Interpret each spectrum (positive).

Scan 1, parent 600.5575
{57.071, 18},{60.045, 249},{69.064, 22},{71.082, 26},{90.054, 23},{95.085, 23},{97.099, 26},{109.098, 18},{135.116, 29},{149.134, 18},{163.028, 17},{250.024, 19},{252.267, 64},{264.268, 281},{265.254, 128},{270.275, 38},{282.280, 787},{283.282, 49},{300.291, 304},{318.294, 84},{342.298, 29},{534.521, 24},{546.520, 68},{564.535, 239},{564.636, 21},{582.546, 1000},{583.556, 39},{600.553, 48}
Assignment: Likely formula C36H73NO5 ([M+H]+, ion C36H74NO5+). Estimated probability 0.95. Eluted at 342 s.
Fragment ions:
  60.045 = C2H6NO+
  252.267 = C17H34N+
  264.268 = C18H34N+
  265.254 = C18H33O+
  282.280 = C18H36NO+
  300.291 = C18H38NO2+
  546.520 = C36H68NO2+ (3 H2O lost)
  564.535 = C36H70NO3+ (2 H2O lost)
  582.546 = C36H72NO4+ (H2O lost)
  600.553 = C36H74NO5+ precursor

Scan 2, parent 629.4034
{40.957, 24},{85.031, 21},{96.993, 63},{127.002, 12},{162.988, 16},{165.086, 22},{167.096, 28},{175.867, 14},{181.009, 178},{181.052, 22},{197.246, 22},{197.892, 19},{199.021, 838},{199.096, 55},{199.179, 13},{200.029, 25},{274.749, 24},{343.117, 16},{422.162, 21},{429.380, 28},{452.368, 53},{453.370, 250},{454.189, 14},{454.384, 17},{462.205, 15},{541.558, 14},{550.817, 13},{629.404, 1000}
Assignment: Likely formula C35H58O8 ([M+Na]+, ion C35H58NaO8+). Estimated probability 0.91. Eluted at 222 s.
Fragment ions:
  96.993 = C4HO3+
  181.009 = C6H6NaO5+
  199.021 = C6H8NaO6+
  199.096 = C10H15O4+
  453.370 = C29H50NaO2+
  629.404 = C35H58NaO8+ precursor
Possible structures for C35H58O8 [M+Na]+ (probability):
  14% Cc1c(C)c2c(c(C)c1OC1OC(C(=O)O)C(O)C(O)C1O)CCC(C)(CCCC(C)CCCC(C)CCCC(C)C)O2 (in silico)
  86% something else

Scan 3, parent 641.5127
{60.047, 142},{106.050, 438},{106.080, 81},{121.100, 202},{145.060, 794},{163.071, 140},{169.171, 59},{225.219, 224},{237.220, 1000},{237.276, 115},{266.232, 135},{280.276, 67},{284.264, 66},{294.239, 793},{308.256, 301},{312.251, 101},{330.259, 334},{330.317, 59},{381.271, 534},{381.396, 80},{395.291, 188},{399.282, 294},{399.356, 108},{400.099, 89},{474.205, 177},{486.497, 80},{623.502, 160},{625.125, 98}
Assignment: Likely formula C36H68N2O7 ([M+H]+, ion C36H69N2O7+). Class: Carboxylic acids and derivatives. Estimated probability 0.96. Eluted at 283 s.
Fragment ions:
  106.050 = C3H8NO3+
  121.100 = C9H13+
  145.060 = C5H9N2O3+
  163.071 = C5H11N2O4+
  237.220 = C16H29O+
  308.256 = C19H34NO2+
  312.251 = C18H34NO3+
  395.291 = C22H39N2O4+
  399.282 = C21H39N2O5+
  399.356 = C23H47N2O3+
  623.502 = C36H67N2O6+ (H2O lost)
Possible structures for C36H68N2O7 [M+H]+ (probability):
  15% NAGlySer 15:0/16:0, CCCCCCCCCCCCCCC(=O)OC(CCCCCCCC)CCCCCCC(=O)NCC(=O)NC(CO)C(=O)O
  14% CC(C)CCCCCCCCCCCC(=O)OC(CCCCCCCCCCC(C)C)CC(=O)NCC(=O)NC(CO)C(=O)O
  8% CCCCCCCCCCCCCC(=O)OC(CCCCCCCC)CCCCCCCC(=O)NCC(=O)NC(CO)C(=O)O
  8% Topostin D (D640), CCCCCCCCCCCCCC(CC(=O)NCC(=O)NC(CO)C(=O)O)OC(=O)CCCCCCCCCCCC(C)C
  3% CCCCCCCCCCCC(CCCCCCCC(=O)NCC(=O)NC(CO)C(=O)O)OC(=O)CCCCCCCCCC
  52% something else

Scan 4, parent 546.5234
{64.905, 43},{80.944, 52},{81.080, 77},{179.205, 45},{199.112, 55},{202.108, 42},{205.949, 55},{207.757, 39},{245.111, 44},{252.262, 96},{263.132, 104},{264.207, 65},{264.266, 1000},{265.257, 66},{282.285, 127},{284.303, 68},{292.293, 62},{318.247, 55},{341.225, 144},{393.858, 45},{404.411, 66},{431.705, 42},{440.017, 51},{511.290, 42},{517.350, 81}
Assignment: Fragments are those of a ceramide. Mass fits Cer 18:1;O2/18:1, C36H69NO3, as [M+H-H2O]+. Eluted at 356 s.
Fragment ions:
  264.266 = C18H34N+

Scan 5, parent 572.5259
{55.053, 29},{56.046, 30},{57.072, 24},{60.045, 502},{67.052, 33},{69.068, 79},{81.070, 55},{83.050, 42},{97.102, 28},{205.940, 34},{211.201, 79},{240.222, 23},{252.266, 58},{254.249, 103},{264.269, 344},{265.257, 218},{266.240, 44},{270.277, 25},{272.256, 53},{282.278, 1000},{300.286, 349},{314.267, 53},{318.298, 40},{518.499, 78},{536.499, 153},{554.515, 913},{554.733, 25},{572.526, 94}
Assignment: Likely formula C34H69NO5 ([M+H]+, ion C34H70NO5+). Class: Sphingolipids. Estimated probability 0.96. Eluted at 302 s.
Fragment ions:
  60.045 = C2H6NO+
  81.070 = C6H9+
  254.249 = C16H32NO+
  264.269 = C18H34N+
  282.278 = C18H36NO+
  314.267 = C18H36NO3+
  536.499 = C34H66NO3+ (2 H2O lost)
  554.515 = C34H68NO4+ (H2O lost)
  572.526 = C34H70NO5+ precursor

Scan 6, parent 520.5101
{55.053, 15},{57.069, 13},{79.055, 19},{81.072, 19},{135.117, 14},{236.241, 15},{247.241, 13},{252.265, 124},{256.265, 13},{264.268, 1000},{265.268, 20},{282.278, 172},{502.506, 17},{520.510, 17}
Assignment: Fragments are those of a ceramide. Mass fits Cer 18:1;O2/16:0, C34H67NO3, as [M+H-H2O]+. Eluted at 341 s.
Fragment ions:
  264.268 = C18H34N+
  282.278 = C18H36NO+
  520.510 = C34H66NO2+ precursor

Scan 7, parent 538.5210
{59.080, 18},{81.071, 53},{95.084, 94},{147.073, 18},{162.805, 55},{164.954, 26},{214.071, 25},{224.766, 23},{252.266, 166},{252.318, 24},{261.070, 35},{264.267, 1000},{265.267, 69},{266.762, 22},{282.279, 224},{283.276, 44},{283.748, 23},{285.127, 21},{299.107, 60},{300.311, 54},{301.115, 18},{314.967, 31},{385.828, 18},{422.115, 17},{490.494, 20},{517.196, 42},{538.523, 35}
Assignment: Cer 18:1;O2/16:0, C34H67NO3, [M+H]+; ceramide by its class-specific fragments. Eluted at 351 s.
Fragment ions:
  95.084 = C7H11+
  264.267 = C18H34N+
  282.279 = C18H36NO+
  538.523 = C34H68NO3+ precursor

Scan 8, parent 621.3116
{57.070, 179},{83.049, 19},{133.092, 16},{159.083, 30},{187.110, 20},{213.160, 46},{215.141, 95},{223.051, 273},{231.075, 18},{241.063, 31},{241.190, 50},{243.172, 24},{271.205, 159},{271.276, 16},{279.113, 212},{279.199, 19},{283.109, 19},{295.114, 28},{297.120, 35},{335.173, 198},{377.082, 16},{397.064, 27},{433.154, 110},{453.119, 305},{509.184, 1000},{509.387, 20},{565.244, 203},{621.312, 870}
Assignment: Likely formula C33H50O7P2 ([M+H]+, ion C33H51O7P2+). Class: Benzene and substituted derivatives. Estimated probability 0.94. Eluted at 217 s.
Fragment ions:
  57.070 = C4H9+
  215.141 = C15H19O+
  223.051 = C11H12O3P+
  271.205 = C19H27O+
  335.173 = C12H33O6P2+
  433.154 = C19H31O7P2+
  453.119 = C21H27O7P2+
  509.184 = C25H35O7P2+
  565.244 = C29H43O7P2+ (C4H8 lost)
  621.312 = C33H51O7P2+ precursor
Possible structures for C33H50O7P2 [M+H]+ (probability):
  30% CC(C)(C)c1ccc(OP2OCC3(CO2)COP(=O)(Oc2ccc(C(C)(C)C)cc2C(C)(C)C)OC3)c(C(C)(C)C)c1
  4% CC(C)(C)c1ccc(OP2(=O)OCC3(CO2)COP(=O)(c2ccc(C(C)(C)C)cc2C(C)(C)C)OC3)c(C(C)(C)C)c1 (in silico)
  66% something else

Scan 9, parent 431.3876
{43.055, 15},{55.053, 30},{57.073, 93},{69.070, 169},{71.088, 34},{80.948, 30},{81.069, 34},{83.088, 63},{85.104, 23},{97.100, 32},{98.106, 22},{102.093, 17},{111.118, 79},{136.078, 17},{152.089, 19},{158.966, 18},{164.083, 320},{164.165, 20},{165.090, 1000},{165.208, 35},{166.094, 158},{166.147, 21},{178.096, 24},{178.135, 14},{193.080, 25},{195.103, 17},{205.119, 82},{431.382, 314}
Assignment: [M+H]+ of C29H50O2: alpha-Tocopherol, Cc1c(C)c2c(c(C)c1O)CCC(C)(CCCC(C)CCCC(C)CCCC(C)C)O2, or an isomer much like it. Class: Prenol lipids. Estimated probability 0.96. Eluted at 317 s.
Fragment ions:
  69.070 = C5H9+
  111.118 = C8H15+
  164.083 = C10H12O2+•
  165.090 = C10H13O2+
Possible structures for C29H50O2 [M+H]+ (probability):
  31% alpha-Tocopherol, Cc1c(C)c2c(c(C)c1O)CCC(C)(CCCC(C)CCCC(C)CCCC(C)C)O2
  3% COc1cc2c(c(C)c1C)OC(C)(CCCC(C)CCCC(C)CCCC(C)C)CC2
  66% something else

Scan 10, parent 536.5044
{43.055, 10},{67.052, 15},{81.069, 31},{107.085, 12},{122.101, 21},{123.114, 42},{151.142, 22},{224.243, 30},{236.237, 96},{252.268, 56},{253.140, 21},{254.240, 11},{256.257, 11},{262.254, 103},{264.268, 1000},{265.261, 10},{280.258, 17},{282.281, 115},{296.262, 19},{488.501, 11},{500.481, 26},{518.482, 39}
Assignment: Level 3: Cer 18:1;O2/16:1 | C34H65NO3 | [M+H]+. Eluted at 310 s.
Fragment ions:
  236.237 = C16H30N+
  252.268 = C17H34N+
  262.254 = C18H32N+
  264.268 = C18H34N+

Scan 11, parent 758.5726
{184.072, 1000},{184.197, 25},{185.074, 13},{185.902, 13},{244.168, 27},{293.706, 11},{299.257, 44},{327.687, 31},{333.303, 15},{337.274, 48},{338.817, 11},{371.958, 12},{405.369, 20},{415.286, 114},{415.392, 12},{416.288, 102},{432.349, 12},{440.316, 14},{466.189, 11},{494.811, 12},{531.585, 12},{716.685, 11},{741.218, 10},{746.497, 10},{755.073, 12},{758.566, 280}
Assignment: phosphatidylcholine; PC 34:2; C42H80NO8P; [M+H]+. Only the total of carbons and double bonds is known. Eluted at 313 s.
Fragment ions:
  184.072 = C5H15NO4P+
  299.257 = C18H35O3+
  337.274 = C21H37O3+
  758.566 = C42H81NO8P+ precursor

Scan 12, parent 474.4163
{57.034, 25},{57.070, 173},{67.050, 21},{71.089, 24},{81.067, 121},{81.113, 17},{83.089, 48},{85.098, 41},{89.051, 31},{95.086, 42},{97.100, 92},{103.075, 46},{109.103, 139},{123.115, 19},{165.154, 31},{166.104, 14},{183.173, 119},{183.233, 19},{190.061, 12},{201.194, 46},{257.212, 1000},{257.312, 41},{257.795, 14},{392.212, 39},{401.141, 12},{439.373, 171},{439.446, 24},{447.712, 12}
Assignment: diacylglycerol; DG 12:0_12:0; C27H52O5; [M+NH4]+. Eluted at 258 s.
Fragment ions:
  57.070 = C4H9+
  95.086 = C7H11+
  103.075 = C5H11O2+
  183.173 = C12H23O+
  257.212 = C15H29O3+

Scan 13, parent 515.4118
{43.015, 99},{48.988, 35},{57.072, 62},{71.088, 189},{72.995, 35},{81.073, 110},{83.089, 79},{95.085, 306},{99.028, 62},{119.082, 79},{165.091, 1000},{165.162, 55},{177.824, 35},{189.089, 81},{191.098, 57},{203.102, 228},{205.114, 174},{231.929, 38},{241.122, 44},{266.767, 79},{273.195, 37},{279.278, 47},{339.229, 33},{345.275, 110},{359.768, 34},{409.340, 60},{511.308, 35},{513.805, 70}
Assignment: Ion formula C33H55O4+; adduct and structure open. Estimated probability 0.90. Eluted at 227 s.
Fragment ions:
  95.085 = C7H11+
  165.091 = C10H13O2+
  241.122 = C16H17O2+

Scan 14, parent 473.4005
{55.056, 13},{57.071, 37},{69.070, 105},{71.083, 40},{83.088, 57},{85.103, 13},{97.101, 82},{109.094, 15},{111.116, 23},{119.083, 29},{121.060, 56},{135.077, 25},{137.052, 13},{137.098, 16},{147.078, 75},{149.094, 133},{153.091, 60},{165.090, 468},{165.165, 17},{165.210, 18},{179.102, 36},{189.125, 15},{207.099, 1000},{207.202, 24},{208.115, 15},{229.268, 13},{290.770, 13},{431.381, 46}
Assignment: Neutral formula C31H52O3 ([M+H]+); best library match alpha-TOCHOPHERYL ACETATE, SMILES CC(=O)Oc1c(C)c(C)c2c(c1C)CCC(C)(CCCC(C)CCCC(C)CCCC(C)C)O2. Branching and double-bond position are not determined by this spectrum. (Lipids and lipid-like molecules > Prenol lipids). Eluted at 342 s.
Fragment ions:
  69.070 = C5H9+
  97.101 = C7H13+
  111.116 = C8H15+
  153.091 = C9H13O2+
  165.090 = C10H13O2+

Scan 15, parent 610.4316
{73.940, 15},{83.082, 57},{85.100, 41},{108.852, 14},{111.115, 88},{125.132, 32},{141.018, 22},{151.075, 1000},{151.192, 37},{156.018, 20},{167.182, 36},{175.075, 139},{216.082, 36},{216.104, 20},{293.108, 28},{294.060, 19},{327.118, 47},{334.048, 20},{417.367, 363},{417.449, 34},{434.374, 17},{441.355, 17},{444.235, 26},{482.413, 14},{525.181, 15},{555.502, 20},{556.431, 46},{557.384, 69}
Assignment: Likely formula C34H56O8 ([M+NH4]+, ion C34H60NO8+). Class: Prenol lipids. Estimated probability 0.95. Eluted at 210 s.
Fragment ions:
  85.100 = C6H13+
  151.075 = C9H11O2+
  175.075 = C11H11O2+
  557.384 = C34H53O6+ (2 H2O + NH3 lost)
Possible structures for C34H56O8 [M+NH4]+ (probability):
  18% Cc1c(OC2OC(C(=O)O)C(O)C(O)C2O)cc2c(c1C)OC(C)(CCCC(C)CCCC(C)CCCC(C)C)CC2 (in silico)
  3% Cc1cc(OC2OC(C(=O)O)C(O)C(O)C2O)c(C)c2c1OC(C)(CCCC(C)CCCC(C)CCCC(C)C)CC2 (in silico)
  79% something else

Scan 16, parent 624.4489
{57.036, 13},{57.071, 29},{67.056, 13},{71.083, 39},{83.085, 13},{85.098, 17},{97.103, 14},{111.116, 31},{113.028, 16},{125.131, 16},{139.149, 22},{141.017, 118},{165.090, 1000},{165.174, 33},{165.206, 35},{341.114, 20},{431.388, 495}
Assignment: Likely formula C35H58O8 ([M+NH4]+, ion C35H62NO8+). Class: Prenol lipids. Estimated probability 0.99. Eluted at 222 s.
Fragment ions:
  141.017 = C6H5O4+
  165.090 = C10H13O2+
  431.388 = C29H51O2+
Possible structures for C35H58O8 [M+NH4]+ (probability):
  21% Cc1c(C)c2c(c(C)c1OC1OC(C(=O)O)C(O)C(O)C1O)CCC(C)(CCCC(C)CCCC(C)CCCC(C)C)O2 (in silico)
  79% something else

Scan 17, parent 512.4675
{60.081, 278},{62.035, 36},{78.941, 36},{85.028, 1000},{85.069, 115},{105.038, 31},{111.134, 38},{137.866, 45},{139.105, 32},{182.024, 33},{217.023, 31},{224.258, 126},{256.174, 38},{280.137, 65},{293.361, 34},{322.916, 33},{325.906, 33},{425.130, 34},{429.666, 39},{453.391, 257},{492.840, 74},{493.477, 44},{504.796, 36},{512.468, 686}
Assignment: Level 3: CAR 24:0 | C31H61NO4 | [M+H]+. Eluted at 242 s.
Fragment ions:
  60.081 = C3H10N+
  85.028 = C4H5O2+
  453.391 = C28H53O4+ (C3H9N lost)
  512.468 = C31H62NO4+ precursor

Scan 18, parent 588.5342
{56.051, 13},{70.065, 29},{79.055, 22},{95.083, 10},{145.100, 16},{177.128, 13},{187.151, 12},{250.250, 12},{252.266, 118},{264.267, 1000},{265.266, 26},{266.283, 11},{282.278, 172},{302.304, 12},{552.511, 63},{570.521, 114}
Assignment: Likely formula C38H69NO3 ([M+H]+, ion C38H70NO3+). Class: Sphingolipids. Estimated probability 0.95. Eluted at 328 s.
Fragment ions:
  264.267 = C18H34N+
  282.278 = C18H36NO+
  552.511 = C38H66NO+ (2 H2O lost)
  570.521 = C38H68NO2+ (H2O lost)

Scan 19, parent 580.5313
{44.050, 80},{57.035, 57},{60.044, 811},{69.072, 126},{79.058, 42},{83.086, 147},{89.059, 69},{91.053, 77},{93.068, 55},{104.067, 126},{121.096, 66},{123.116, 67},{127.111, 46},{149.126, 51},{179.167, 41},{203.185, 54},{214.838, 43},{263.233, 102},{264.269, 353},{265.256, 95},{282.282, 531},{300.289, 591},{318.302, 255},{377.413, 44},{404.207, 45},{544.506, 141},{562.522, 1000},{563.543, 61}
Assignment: Likely formula C36H69NO4 ([M+H]+, ion C36H70NO4+). Estimated probability 0.94. Eluted at 296 s.
Fragment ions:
  44.050 = C2H6N+
  60.044 = C2H6NO+
  83.086 = C6H11+
  123.116 = C9H15+
  127.111 = C8H15O+
  264.269 = C18H34N+
  300.289 = C18H38NO2+
  377.413 = C27H53+
  544.506 = C36H66NO2+ (2 H2O lost)
  562.522 = C36H68NO3+ (H2O lost)

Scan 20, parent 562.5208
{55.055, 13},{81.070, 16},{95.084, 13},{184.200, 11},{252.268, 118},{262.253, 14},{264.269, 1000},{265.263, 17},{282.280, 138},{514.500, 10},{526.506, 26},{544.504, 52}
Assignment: [M+H]+ of Cer 18:1;O2/18:2, C36H67NO3 (rule-based lipid annotation). Double-bond positions are not determined. Eluted at 316 s.
Fragment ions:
  252.268 = C17H34N+
  264.269 = C18H34N+
  282.280 = C18H36NO+
  544.504 = C36H66NO2+ (H2O lost)

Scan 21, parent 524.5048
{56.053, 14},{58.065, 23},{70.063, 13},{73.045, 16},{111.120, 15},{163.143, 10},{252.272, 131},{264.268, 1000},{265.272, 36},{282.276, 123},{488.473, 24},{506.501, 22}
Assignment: Fragments are those of a ceramide. Mass fits Cer 18:1;O2/15:0, C33H65NO3, as [M+H]+. Eluted at 315 s.
Fragment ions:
  264.268 = C18H34N+

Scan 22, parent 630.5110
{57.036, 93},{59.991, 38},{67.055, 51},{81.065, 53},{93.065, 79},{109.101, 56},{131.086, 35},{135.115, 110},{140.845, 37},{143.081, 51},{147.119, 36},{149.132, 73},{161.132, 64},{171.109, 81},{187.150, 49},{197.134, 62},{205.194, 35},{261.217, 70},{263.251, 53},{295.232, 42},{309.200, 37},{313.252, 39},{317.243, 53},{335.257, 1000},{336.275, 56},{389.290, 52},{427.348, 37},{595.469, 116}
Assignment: Level 3: DG 18:3_18:3 | C39H64O5 | [M+NH4]+. Eluted at 306 s.
Fragment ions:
  109.101 = C8H13+
  149.132 = C11H17+
  161.132 = C12H17+
  335.257 = C21H35O3+
  336.275 = C17H38NO5+
  595.469 = C39H63O4+ (H2O + NH3 lost)

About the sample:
Organism: Canis lupus familiaris
Sample: method: LC-QTOF CSH column, positive mode, MS/MS; material: colon contents (pooled)
Data set: Metabolomics Workbench ST000328 - GNPS - Primary metabolites at different points along dog gastrointestinal tract (CSH chromatography)
Keywords: Metabolomics Workbench, ST000328, Metabolomics
